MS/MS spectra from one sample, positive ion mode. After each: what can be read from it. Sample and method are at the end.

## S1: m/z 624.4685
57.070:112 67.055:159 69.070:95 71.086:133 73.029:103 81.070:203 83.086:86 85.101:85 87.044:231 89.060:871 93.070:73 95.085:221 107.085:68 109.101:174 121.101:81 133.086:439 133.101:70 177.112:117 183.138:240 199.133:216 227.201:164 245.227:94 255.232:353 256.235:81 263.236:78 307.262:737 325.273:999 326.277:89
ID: Likely formula C32H62O10 ([M+NH4]+, ion C32H66NO10+). Elutes at 423 s.
Assigned peaks: 57.070 C4H9+; 67.055 C5H7+; 69.070 C5H9+; 71.086 C5H11+; 73.029 C3H5O2+; 81.070 C6H9+; 83.086 C6H11+; 85.101 C6H13+; 87.044 C4H7O2+; 89.060 C4H9O2+; 93.070 C7H9+; 95.085 C7H11+; 107.085 C8H11+; 109.101 C8H13+; 121.101 C9H13+; 183.138 C11H19O2+; 199.133 C11H19O3+; 227.201 C14H27O2+; 245.227 C18H29+; 255.232 C16H31O2+; 263.236 C18H31O+; 307.262 C20H35O2+; 325.273 C20H37O3+
Structure candidates for C32H62O10 [M+NH4]+, most likely first: CCCCCCC(O)CC=CCCCCCCCC(=O)OCCOCCOCCOCCOCCOCCOCCO (in silico) (0.10); not listed (0.90)

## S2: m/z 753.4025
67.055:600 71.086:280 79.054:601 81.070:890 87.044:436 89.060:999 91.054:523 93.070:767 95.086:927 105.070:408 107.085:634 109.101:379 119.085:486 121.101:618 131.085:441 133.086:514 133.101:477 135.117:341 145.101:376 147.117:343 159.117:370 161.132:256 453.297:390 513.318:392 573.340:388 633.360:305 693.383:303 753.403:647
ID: Level 4: C39H60O14 | [M+H]+. Elutes at 424 s.
Assigned peaks: 67.055 C5H7+; 71.086 C5H11+; 79.054 C6H7+; 81.070 C6H9+; 87.044 C4H7O2+; 89.060 C4H9O2+; 91.054 C7H7+; 93.070 C7H9+; 95.086 C7H11+; 105.070 C8H9+; 107.085 C8H11+; 109.101 C8H13+; 119.085 C9H11+; 121.101 C9H13+; 131.085 C10H11+; 135.117 C10H15+; 145.101 C11H13+; 147.117 C11H15+; 159.117 C12H15+; 161.132 C12H17+; 573.340 C33H49O8+; 693.383 C37H57O12+ (loss of C2H4O2); 753.403 precursor

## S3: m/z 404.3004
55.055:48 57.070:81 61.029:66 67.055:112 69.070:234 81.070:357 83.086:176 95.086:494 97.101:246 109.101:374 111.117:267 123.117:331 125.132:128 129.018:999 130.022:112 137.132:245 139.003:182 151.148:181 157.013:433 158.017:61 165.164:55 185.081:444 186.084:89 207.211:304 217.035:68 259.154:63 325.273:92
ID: Likely formula C21H38O6 ([M+NH4]+, ion C21H42NO6+). Elutes at 426 s.
Assigned peaks: 55.055 C4H7+; 57.070 C4H9+; 61.029 C2H5O2+; 67.055 C5H7+; 69.070 C5H9+; 81.070 C6H9+; 83.086 C6H11+; 95.086 C7H11+; 97.101 C7H13+; 109.101 C8H13+; 111.117 C8H15+; 123.117 C9H15+; 125.132 C9H17+; 129.018 C5H5O4+; 137.132 C10H17+; 151.148 C11H19+; 157.013 C6H5O5+; 165.164 C12H21+; 185.081 C9H13O4+; 207.211 C15H27+; 259.154 C13H23O5+; 325.273 C20H37O3+ (loss of CH5NO3)

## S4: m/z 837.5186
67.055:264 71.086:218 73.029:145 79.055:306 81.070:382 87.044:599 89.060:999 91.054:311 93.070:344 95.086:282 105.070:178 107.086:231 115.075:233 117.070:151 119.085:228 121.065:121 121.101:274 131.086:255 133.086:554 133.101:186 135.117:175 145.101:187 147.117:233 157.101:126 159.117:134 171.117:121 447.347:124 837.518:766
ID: Likely formula C40H78O16 ([M+Na]+, ion C40H78NaO16+). This ion alone may not settle the call. Elutes at 432 s.
Assigned peaks: 67.055 C5H7+; 71.086 C5H11+; 73.029 C3H5O2+; 79.055 C6H7+; 81.070 C6H9+; 87.044 C4H7O2+; 89.060 C4H9O2+; 91.054 C7H7+; 93.070 C7H9+; 95.086 C7H11+; 105.070 C8H9+; 107.086 C8H11+; 115.075 C6H11O2+; 117.070 C9H9+; 119.085 C9H11+; 121.065 C8H9O+; 121.101 C9H13+; 131.086 C10H11+; 135.117 C10H15+; 145.101 C11H13+; 147.117 C11H15+; 157.101 C12H13+; 159.117 C12H15+; 171.117 C13H15+; 447.347 C28H47O4+; 837.518 precursor

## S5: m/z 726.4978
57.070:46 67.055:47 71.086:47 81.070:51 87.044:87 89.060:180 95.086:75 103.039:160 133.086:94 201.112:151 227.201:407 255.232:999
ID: Likely formula C36H68O13 ([M+NH4]+, ion C36H72NO13+). Elutes at 432 s.
Assigned peaks: 57.070 C4H9+; 67.055 C5H7+; 71.086 C5H11+; 81.070 C6H9+; 87.044 C4H7O2+; 89.060 C4H9O2+; 95.086 C7H11+; 103.039 C4H7O3+; 201.112 C10H17O4+; 227.201 C14H27O2+; 255.232 C16H31O2+

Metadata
Organism or sample type: Homo sapiens
Acquired on: Q Exactive
Study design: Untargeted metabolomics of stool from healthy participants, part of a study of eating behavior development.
Material: stool
Extract: ethanol-water (9:1)
Clinical group: healthy
Method: C18 RP-UHPLC, Q Exactive, positive mode
Data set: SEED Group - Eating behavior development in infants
Tags: Metabolomics
